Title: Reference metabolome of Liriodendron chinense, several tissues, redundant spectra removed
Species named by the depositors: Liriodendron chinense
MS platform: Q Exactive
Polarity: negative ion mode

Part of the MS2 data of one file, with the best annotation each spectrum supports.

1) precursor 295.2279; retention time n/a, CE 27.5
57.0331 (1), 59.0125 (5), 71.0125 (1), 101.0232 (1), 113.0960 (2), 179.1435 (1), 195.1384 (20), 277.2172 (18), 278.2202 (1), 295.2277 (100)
C18H32O3, seen as [M-H]-: FA 18:2;O. The places of the oxygens and of any double bond are not determined. Compound class: fatty acid.
Fragment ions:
- 179.1435 = C12H19O-
- 195.1384 = C12H19O2-
- 277.2172 = C18H29O2- (loss of H2O)
- 295.2277 = C18H31O3- (precursor)

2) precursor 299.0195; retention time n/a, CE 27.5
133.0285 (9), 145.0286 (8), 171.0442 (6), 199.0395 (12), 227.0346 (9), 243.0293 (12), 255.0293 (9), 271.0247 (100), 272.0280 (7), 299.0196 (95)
Likely formula C15H8O7 ([M-H]-, ion C15H7O7-). Class: Isoflavonoids. (p = 0.99).
Fragment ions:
- 199.0395 = C12H7O3- (loss of C3O4)
- 227.0346 = C13H7O4- (loss of C2O3)
- 243.0293 = C13H7O5- (loss of C2O2)
- 299.0196 = C15H7O7- (precursor)
Chance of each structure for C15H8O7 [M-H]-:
- 12% O=c1c2c(O)cc(O)cc2oc2oc3cc(O)c(O)cc3c12 (in silico)
- 5% Demethylwedelolactone, O=c1oc2cc(O)cc(O)c2c2oc3cc(O)c(O)cc3c12
- 4% Isodemethylwedelolactone, O=c1oc2c(O)cc(O)cc2c2oc3cc(O)c(O)cc3c12
- 79% none of these

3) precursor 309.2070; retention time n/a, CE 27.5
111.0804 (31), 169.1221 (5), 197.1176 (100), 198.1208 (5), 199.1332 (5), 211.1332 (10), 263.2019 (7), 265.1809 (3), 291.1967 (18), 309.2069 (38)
Ion formula C18H29O4-; adduct and structure open. (p = 1.00).
Fragment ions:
- 197.1176 = C11H17O3-
- 199.1332 = C11H19O3-
- 263.2019 = C17H27O2- (loss of CH2O2)
- 291.1967 = C18H27O3- (loss of H2O)
- 309.2069 = C18H29O4- (precursor)

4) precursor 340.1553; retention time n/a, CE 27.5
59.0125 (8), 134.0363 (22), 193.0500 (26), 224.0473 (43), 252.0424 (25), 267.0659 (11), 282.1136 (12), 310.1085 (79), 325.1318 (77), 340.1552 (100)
Likely formula C20H23NO4 ([M-H]-, ion C20H22NO4-). (p = 0.94).
Fragment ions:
- 193.0500 = C10H9O4-
- 224.0473 = C14H8O3-•
- 252.0424 = C15H8O4-•
- 267.0659 = C16H11O4- (loss of C4H11N)
- 282.1136 = C17H16NO3- (loss of C3H6O)
- 310.1085 = C18H16NO4- (loss of C2H6)
- 325.1318 = C19H19NO4-•
- 340.1552 = C20H22NO4- (precursor)

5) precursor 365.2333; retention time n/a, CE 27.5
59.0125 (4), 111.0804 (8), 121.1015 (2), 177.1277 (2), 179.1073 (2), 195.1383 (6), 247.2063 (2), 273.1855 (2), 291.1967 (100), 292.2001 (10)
Ion formula C21H33O5-; adduct and structure open. Class: Fatty Acyls. (p = 1.00).
Fragment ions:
- 195.1383 = C12H19O2-
- 291.1967 = C18H27O3- (loss of C3H6O2)

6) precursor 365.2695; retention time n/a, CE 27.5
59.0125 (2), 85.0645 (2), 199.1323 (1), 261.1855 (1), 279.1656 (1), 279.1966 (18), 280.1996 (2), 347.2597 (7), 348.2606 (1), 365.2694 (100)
Ion formula C22H37O4-; adduct and structure open. (p = 1.00).
Fragment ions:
- 261.1855 = C17H25O2-
- 279.1966 = C17H27O3- (loss of C5H10O)
- 347.2597 = C22H35O3- (loss of H2O)
- 365.2694 = C22H37O4- (precursor)

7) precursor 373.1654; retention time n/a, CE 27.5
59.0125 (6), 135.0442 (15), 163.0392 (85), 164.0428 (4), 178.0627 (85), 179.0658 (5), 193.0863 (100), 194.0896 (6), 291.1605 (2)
Likely formula C21H26O6 ([M-H]-, ion C21H25O6-). (p = 0.98).
Fragment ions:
- 178.0627 = C10H10O3-•
- 193.0863 = C11H13O3-
Chance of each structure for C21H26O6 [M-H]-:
- 37% C=CCc1cc(OC)c(OC(C)C(O)c2ccc(O)c(OC)c2)c(OC)c1
- 63% none of these

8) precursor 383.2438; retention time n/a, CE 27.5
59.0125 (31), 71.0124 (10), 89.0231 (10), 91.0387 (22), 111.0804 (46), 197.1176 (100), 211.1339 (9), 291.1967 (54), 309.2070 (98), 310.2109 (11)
Ion formula C21H35O6-; adduct and structure open. (p = 0.98).
Fragment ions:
- 197.1176 = C11H17O3-
- 211.1339 = C12H19O3-
- 291.1967 = C18H27O3- (loss of C3H8O3)
- 309.2070 = C18H29O4- (loss of C3H6O2)

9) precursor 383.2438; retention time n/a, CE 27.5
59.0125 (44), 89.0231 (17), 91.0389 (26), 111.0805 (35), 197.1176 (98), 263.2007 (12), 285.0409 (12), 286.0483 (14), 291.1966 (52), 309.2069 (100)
Ion formula C21H35O6-; adduct and structure open. (p = 0.98).
Fragment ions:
- 197.1176 = C11H17O3-
- 291.1966 = C18H27O3- (loss of C3H8O3)
- 309.2069 = C18H29O4- (loss of C3H6O2)

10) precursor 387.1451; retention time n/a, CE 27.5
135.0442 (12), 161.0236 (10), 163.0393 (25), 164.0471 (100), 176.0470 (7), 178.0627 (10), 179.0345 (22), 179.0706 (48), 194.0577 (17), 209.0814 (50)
Likely formula C21H24O7 ([M-H]-, ion C21H23O7-). (p = 0.98).
Fragment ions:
- 163.0393 = C9H7O3-
- 164.0471 = C9H8O3-•
- 179.0345 = C9H7O4-
- 194.0577 = C10H10O4-•
- 209.0814 = C11H13O4-

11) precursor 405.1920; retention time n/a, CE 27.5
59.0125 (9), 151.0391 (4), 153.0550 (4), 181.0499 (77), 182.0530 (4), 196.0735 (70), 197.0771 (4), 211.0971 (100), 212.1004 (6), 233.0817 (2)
Likely formula C22H30O7 ([M-H]-, ion C22H29O7-). (p = 0.97).
Fragment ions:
- 153.0550 = C8H9O3-
- 181.0499 = C9H9O4-
- 196.0735 = C10H12O4-•
- 211.0971 = C11H15O4-

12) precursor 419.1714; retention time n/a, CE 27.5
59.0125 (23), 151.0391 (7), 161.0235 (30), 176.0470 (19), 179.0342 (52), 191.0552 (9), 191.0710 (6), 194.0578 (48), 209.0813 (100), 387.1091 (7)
Ion formula C22H27O8-; adduct and structure open. (p = 0.98).
Fragment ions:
- 179.0342 = C9H7O4-
- 191.0710 = C11H11O3-
- 194.0578 = C10H10O4-•
- 209.0813 = C11H13O4-

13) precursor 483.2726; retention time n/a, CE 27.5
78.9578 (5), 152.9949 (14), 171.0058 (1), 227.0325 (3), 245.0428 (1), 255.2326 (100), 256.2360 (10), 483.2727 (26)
Fragments are those of a lysophosphatidylglycerol. Mass fits LPG 16:0, C22H45O9P, as [M-H]-.
Fragment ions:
- 255.2326 = C16H31O2-
- 483.2727 = C22H44O9P- (precursor)

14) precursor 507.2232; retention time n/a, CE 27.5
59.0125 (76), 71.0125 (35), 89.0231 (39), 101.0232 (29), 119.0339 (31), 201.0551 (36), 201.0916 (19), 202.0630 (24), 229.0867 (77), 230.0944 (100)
Likely formula C26H36O10 ([M-H]-, ion C26H35O10-). (p = 0.99).
Fragment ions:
- 201.0551 = C12H9O3-
- 201.0916 = C13H13O2-
- 202.0630 = C12H10O3-•
- 229.0867 = C14H13O3-
- 230.0944 = C14H14O3-•

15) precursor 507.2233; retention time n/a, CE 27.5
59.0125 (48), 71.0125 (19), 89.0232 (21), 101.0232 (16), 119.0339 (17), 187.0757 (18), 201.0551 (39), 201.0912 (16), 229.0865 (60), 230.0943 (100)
Likely formula C26H36O10 ([M-H]-, ion C26H35O10-). (p = 0.99).
Fragment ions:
- 201.0551 = C12H9O3-
- 229.0865 = C14H13O3-
- 230.0943 = C14H14O3-•

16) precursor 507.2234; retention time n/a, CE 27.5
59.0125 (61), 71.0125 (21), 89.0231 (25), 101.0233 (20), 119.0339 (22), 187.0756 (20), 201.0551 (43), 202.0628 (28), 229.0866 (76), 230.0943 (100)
Likely formula C26H36O10 ([M-H]-, ion C26H35O10-). (p = 0.99).
Fragment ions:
- 201.0551 = C12H9O3-
- 202.0628 = C12H10O3-•
- 229.0866 = C14H13O3-
- 230.0943 = C14H14O3-•

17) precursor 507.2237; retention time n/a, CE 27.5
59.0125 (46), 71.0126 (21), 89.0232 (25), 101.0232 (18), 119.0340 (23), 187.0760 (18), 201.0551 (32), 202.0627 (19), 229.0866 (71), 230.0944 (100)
Likely formula C26H36O10 ([M-H]-, ion C26H35O10-). (p = 0.99).
Fragment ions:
- 187.0760 = C12H11O2-
- 201.0551 = C12H9O3-
- 229.0866 = C14H13O3-
- 230.0944 = C14H14O3-•

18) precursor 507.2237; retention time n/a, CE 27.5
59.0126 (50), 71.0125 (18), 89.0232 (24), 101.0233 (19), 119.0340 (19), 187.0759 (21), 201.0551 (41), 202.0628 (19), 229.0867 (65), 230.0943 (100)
Likely formula C26H36O10 ([M-H]-, ion C26H35O10-). (p = 0.99).
Fragment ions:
- 187.0759 = C12H11O2-
- 201.0551 = C12H9O3-
- 202.0628 = C12H10O3-•
- 229.0867 = C14H13O3-
- 230.0943 = C14H14O3-•

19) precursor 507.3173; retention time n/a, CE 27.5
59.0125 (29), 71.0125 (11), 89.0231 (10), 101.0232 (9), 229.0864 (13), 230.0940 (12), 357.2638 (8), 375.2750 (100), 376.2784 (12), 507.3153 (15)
Likely formula C25H48O10 ([M-H]-, ion C25H47O10-). (p = 0.99).
Fragment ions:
- 229.0864 = C14H13O3-
- 375.2750 = C20H39O6-
- 507.3153 = C25H47O10- (precursor)

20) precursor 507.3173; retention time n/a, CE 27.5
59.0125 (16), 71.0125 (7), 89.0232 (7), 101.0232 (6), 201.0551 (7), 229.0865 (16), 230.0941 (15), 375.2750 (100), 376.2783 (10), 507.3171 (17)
Likely formula C25H48O10 ([M-H]-, ion C25H47O10-). (p = 0.99).
Fragment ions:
- 201.0551 = C12H9O3-
- 229.0865 = C14H13O3-
- 230.0941 = C14H14O3-•
- 375.2750 = C20H39O6-
- 507.3171 = C25H47O10- (precursor)

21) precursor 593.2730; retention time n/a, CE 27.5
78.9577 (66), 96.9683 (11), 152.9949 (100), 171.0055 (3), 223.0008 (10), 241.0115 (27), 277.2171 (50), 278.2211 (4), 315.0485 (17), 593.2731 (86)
Lipid: LPI 18:3 (C27H47O12P, [M-H]-). Double-bond position and branching are not determined.
Fragment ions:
- 223.0008 = C6H8O7P-
- 241.0115 = C6H10O8P-
- 277.2171 = C18H29O2-
- 315.0485 = C9H16O10P-
- 593.2731 = C27H46O12P- (precursor)

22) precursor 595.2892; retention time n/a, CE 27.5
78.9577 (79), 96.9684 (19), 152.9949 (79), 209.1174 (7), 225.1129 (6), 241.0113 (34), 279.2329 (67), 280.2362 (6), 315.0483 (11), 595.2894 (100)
lysophosphatidylinositol; LPI 18:2; C27H49O12P; [M-H]-. The chain is known only by its carbons and double bonds.
Fragment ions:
- 225.1129 = C12H17O4-
- 241.0113 = C6H10O8P-
- 279.2329 = C18H31O2-
- 315.0483 = C9H16O10P-
- 595.2894 = C27H48O12P- (precursor)
